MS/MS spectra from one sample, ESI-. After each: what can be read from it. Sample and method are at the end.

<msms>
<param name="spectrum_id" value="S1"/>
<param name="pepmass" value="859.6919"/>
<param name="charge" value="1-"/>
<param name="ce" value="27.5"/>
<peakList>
  <p MZ="78.9594" rel="12" ann="O3P-"/>
  <p MZ="168.0441" rel="44" ann="C4H11NO4P-"/>
  <p MZ="799.6702" rel="100" ann="C46H92N2O6P-"/>
</peakList>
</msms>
Fragments are those of a sphingomyelin. Mass fits SM 42:1;O2, C47H95N2O6P, as [M+HCOO]-. RT = 16.8 min

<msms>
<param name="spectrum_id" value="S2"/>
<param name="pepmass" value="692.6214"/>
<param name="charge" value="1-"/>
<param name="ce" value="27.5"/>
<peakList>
  <p MZ="91.9751" rel="100"/>
  <p MZ="235.2072" rel="28" ann="C16H27O-"/>
  <p MZ="386.4172" rel="32"/>
  <p MZ="392.3937" rel="61" ann="C26H50NO-"/>
  <p MZ="396.4214" rel="32" ann="C26H54NO-"/>
  <p MZ="483.4765" rel="32" ann="C31H63O3-"/>
  <p MZ="646.6149" rel="95" ann="C42H80NO3-"/>
</peakList>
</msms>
Best ion formula, uncertain: C43H82NO5-. (p = 0.57). RT = 17.0 min

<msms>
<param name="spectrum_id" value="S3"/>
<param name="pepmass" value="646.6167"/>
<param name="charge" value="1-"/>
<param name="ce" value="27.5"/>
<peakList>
  <p MZ="237.2227" rel="31" ann="C16H29O-"/>
  <p MZ="263.2383" rel="23" ann="C18H31O-"/>
  <p MZ="347.3323" rel="25" ann="C24H43O-"/>
  <p MZ="364.3585" rel="22" ann="C24H46NO-"/>
  <p MZ="365.3430" rel="15" ann="C24H45O2-"/>
  <p MZ="390.3746" rel="100" ann="C26H48NO-"/>
  <p MZ="406.3699" rel="16" ann="C26H48NO2-"/>
  <p MZ="614.5898" rel="12" ann="C41H76NO2-"/>
  <p MZ="616.6041" rel="17" ann="C41H78NO2-"/>
  <p MZ="646.6151" rel="43" ann="C42H80NO3- (precursor)"/>
</peakList>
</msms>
Ion formula C42H80NO3-; adduct and structure open. Class: Sphingolipids. (p = 1.00). RT = 16.6 min

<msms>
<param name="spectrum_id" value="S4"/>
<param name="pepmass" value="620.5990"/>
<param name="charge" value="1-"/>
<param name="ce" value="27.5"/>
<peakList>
  <p MZ="237.2229" rel="32" ann="C16H29O-"/>
  <p MZ="263.2382" rel="25" ann="C18H31O-"/>
  <p MZ="321.3160" rel="24" ann="C22H41O-"/>
  <p MZ="338.3431" rel="23" ann="C22H44NO-"/>
  <p MZ="339.3265" rel="16" ann="C22H43O2-"/>
  <p MZ="364.3587" rel="100" ann="C24H46NO-"/>
  <p MZ="380.3540" rel="16" ann="C24H46NO2-"/>
  <p MZ="588.5729" rel="11" ann="C39H74NO2-"/>
  <p MZ="590.5883" rel="20" ann="C39H76NO2-"/>
  <p MZ="620.5991" rel="45" ann="C40H78NO3- (precursor)"/>
</peakList>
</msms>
Tentative: Cer 40:1;O2 (C40H79NO3, [M-H]-). (ceramide). RT = 16.7 min

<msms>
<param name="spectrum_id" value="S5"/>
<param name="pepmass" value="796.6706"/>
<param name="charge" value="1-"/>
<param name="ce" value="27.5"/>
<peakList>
  <p MZ="59.0137" rel="92" ann="C2H3O2-"/>
  <p MZ="71.0140" rel="60" ann="C3H3O2-"/>
  <p MZ="85.0302" rel="13" ann="C4H5O2-"/>
  <p MZ="89.0251" rel="100" ann="C3H5O3-"/>
  <p MZ="91.9731" rel="16"/>
  <p MZ="101.0256" rel="75" ann="C4H5O3-"/>
  <p MZ="113.0261" rel="30" ann="C5H5O3-"/>
  <p MZ="119.0365" rel="44" ann="C4H7O4-"/>
  <p MZ="378.3752" rel="34" ann="C25H48NO-"/>
  <p MZ="634.6154" rel="76" ann="C41H80NO3-"/>
</peakList>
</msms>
Likely formula C47H91NO8 ([M-H]-, ion C47H90NO8-). (p = 0.97). RT = 16.3 min

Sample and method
Organism: Mus musculus
MS platform: Thermo Q Exactive Orbitrap
Study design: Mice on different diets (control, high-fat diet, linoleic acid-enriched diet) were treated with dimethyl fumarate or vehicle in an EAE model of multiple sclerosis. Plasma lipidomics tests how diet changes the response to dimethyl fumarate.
Material: blood plasma
Treatment: dimethyl fumarate
Medium: high-fat diet
Sample: sample source: Plasma; diet: HFD
Dataset: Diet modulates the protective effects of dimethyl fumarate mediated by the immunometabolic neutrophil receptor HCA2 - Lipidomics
